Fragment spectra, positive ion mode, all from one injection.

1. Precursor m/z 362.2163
97.0645 71 C6H9O+
99.0436 100 C5H7O2+
101.0592 48 C5H9O2+
111.0808 27 C7H11O+
113.0592 44 C6H9O2+
115.0752 44 C6H11O2+
123.0803 36 C8H11O+
132.1381 69
157.0860 21 C8H13O3+
243.1570 34
Identity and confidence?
Composition C17H32NO7+; not identified further. Confidence 0.97. RT 20.7 min.

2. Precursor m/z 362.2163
95.0850 22 C7H11+
97.0645 84 C6H9O+
99.0437 100 C5H7O2+
101.0592 50 C5H9O2+
113.0597 81 C6H9O2+
115.0749 44 C6H11O2+
123.0814 23 C8H11O+
131.0699 22 C6H11O3+
132.1380 72
157.0852 22 C8H13O3+
Which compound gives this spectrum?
Composition C17H32NO7+; not identified further. Confidence 0.97. RT 20.9 min.

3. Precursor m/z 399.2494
98.9837 9 H4O4P+
101.0957 11 C6H13O+
124.9996 5 C2H6O4P+
143.0101 18 C2H8O5P+
199.0726 100 C6H16O5P+
213.0541 7
243.0988 5 C8H20O6P+
267.1196 5
299.1613 20 C12H28O6P+
381.3147 8
What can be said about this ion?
Level 3: C18H39O7P | [M+H]+ | Tri(butoxyethyl)phosphate or isomer | CCCCOCCOP(=O)(OCCOCCCC)OCCOCCCC. Belongs to Organic acids and derivatives > Organic phosphoric acids and derivatives. RT 21.1 min.

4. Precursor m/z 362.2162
95.0855 20 C7H11+
97.0641 63 C6H9O+
99.0437 100 C5H7O2+
101.0590 40 C5H9O2+
113.0594 47 C6H9O2+
115.0751 49 C6H11O2+
123.0797 37 C8H11O+
132.1380 81
243.1580 36 C13H23O4+
269.3047 20
Annotation?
Composition C17H32NO7+; not identified further. Confidence 0.97. RT 21.4 min.

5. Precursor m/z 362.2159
97.0644 79 C6H9O+
99.0437 80 C5H7O2+
101.0594 65 C5H9O2+
113.0595 45 C6H9O2+
115.0755 38 C6H11O2+
123.0802 46 C8H11O+
123.1159 39 C9H15+
132.1379 100
230.2474 39 C14H32NO+
243.1578 59 C13H23O4+
What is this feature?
Composition C17H32NO7+; not identified further. Confidence 0.92. RT 22.0 min.

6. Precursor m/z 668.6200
283.2627 100 C18H35O2+
311.2938 99 C20H39O2+
668.6173 95 C41H82NO5+ (precursor)
Best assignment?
Tentative composition C41H82NO5+. RT 23.9 min.

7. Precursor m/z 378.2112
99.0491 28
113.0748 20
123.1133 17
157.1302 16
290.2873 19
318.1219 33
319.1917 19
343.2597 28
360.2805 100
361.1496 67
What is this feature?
Not annotated. RT 24.1 min.

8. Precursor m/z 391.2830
97.0646 9 C6H9O+
99.0447 8 C5H7O2+
113.0593 11 C6H9O2+
121.1007 6 C9H13+
123.0804 8 C8H11O+
149.0232 100 C8H5O3+
150.0264 43
333.1394 6
352.3346 5
374.2718 9
Best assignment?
Composition C24H39O4+; not identified further. Class: Benzene and substituted derivatives. Confidence 0.93. RT 24.7 min.

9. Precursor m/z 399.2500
98.9839 5 H4O4P+
101.0957 10 C6H13O+
124.9996 4 C2H6O4P+
143.0101 14 C2H8O5P+
199.0726 100 C6H16O5P+
213.0542 6
267.1197 4
296.2942 5
299.1613 29 C12H28O6P+
381.3145 6
What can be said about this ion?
Level 3: C18H39O7P | [M+H]+ | Tri(butoxyethyl)phosphate or isomer | CCCCOCCOP(=O)(OCCOCCCC)OCCOCCCC. Compound class: Organic acids and derivatives / Organic phosphoric acids and derivatives. RT 24.9 min.

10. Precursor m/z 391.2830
97.0638 7 C6H9O+
99.0439 11 C5H7O2+
113.0601 7 C6H9O2+
149.0231 100 C8H5O3+
150.0264 49
232.0172 6
304.1999 5
337.9014 5
374.2317 7
374.2993 6
Identity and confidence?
Composition C24H39O4+; not identified further. Class: Benzene and substituted derivatives. Confidence 0.94. RT 24.9 min.
Ranked candidates for C24H38O4 [M+H]+: 0.04 Di-n-2-propylpentylphthalate, CCCC(CCC)COC(=O)c1ccccc1C(=O)OCC(CCC)CCC; 0.04 Dioctyl Phthalate, CCCCCCCCOC(=O)c1ccccc1C(=O)OCCCCCCCC; 0.03 Diisooctyl phthalate, CC(C)CCCCCOC(=O)c1ccccc1C(=O)OCCCCCC(C)C; 0.89 other

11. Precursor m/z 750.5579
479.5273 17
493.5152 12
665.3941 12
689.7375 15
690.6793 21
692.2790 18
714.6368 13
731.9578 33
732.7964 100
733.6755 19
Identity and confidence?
Unassigned. RT 26.3 min.

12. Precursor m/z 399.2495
98.9837 8 H4O4P+
101.0957 13 C6H13O+
124.9995 5 C2H6O4P+
143.0101 20 C2H8O5P+
199.0726 100 C6H16O5P+
213.0543 11
296.2938 8
299.1611 22 C12H28O6P+
353.3196 6
381.3147 7
Best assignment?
Formula C18H39O7P, ion [M+H]+. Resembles Tri(butoxyethyl)phosphate (CCCCOCCOP(=O)(OCCOCCCC)OCCOCCCC) but not peak for peak; possibly an isomer. (Organic phosphoric acids and derivatives). RT 26.6 min.

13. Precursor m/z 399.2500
98.9839 5 H4O4P+
101.0957 10 C6H13O+
143.0102 14 C2H8O5P+
199.0726 100 C6H16O5P+
213.0544 5
243.0989 4 C8H20O6P+
296.2943 5
299.1613 32 C12H28O6P+
353.3192 4
381.3148 6
Best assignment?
C18H39O7P, [M+H]+: Tri(butoxyethyl)phosphate or an isomer (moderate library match). CCCCOCCOP(=O)(OCCOCCCC)OCCOCCCC. (Organic phosphoric acids and derivatives). RT 26.9 min.

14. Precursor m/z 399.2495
98.9837 9 H4O4P+
101.0957 14 C6H13O+
143.0102 20 C2H8O5P+
199.0726 100 C6H16O5P+
213.0543 11
267.1198 5
296.2939 8
299.1612 22 C12H28O6P+
353.3195 6
381.3144 7
Best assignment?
Level 3: C18H39O7P | [M+H]+ | Tri(butoxyethyl)phosphate or isomer | CCCCOCCOP(=O)(OCCOCCCC)OCCOCCCC. Belongs to Organic phosphoric acids and derivatives. RT 27.1 min.

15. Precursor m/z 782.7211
95.0851 20 C7H11+
109.1009 15 C8H13+
123.1166 10 C9H15+
211.2054 9 C14H27O+
239.2366 10 C16H31O+
495.4400 15 C31H59O4+
509.4553 100 C32H61O4+
523.4713 88 C33H63O4+
537.4869 80 C34H65O4+
551.5026 19 C35H67O4+
What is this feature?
Lipid: TG 45:0 (C48H92O6, [M+NH4]+). RT 27.4 min.

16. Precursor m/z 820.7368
95.0851 18 C7H11+
121.1009 23 C9H13+
135.1165 19 C10H15+
219.2102 19 C16H27+
237.2210 15 C16H29O+
311.2576 17 C19H35O3+
313.2731 28 C19H37O3+
521.4554 14 C33H61O4+
547.4709 31 C35H63O4+
549.4861 100 C35H65O4+
Which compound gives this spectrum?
triacylglycerol; TG 48:2; C51H94O6; [M+NH4]+. RT 27.4 min.

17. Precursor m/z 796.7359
95.0852 21 C7H11+
109.1009 19 C8H13+
123.1166 13 C9H15+
509.4557 25 C32H61O4+
523.4715 100 C33H63O4+
524.4744 21
537.4871 97 C34H65O4+
538.4904 21
551.5027 44 C35H67O4+
552.5062 10
What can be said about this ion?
triacylglycerol; TG 46:0; C49H94O6; [M+NH4]+. Sum composition; the individual chains are not resolved. RT 27.6 min.

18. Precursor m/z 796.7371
95.0851 13 C7H11+
109.1009 10 C8H13+
123.1166 7 C9H15+
211.2054 7 C14H27O+
239.2367 11 C16H31O+
523.4715 100 C33H63O4+
524.4745 14
537.4871 32 C34H65O4+
551.5027 50 C35H67O4+
552.5061 7
What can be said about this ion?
[M+NH4]+ of TG 46:0, C49H94O6 (rule-based lipid annotation). RT 27.7 min.

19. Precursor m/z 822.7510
95.0850 19 C7H11+
109.1009 15 C8H13+
239.2364 12 C16H31O+
313.2732 19 C19H37O3+
523.4712 38 C33H63O4+
537.4857 14 C34H65O4+
549.4861 100 C35H65O4+
551.5023 66 C35H67O4+
563.5018 21 C36H67O4+
577.5172 30 C37H69O4+
Identity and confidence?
Lipid: TG 48:1 (C51H96O6, [M+NH4]+). Only the total of carbons and double bonds is known. RT 27.8 min.

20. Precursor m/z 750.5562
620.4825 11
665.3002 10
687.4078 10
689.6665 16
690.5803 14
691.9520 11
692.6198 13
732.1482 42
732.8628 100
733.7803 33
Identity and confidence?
Unknown. RT 28.3 min.

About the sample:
Instrument: LTQ Velos ETD
Run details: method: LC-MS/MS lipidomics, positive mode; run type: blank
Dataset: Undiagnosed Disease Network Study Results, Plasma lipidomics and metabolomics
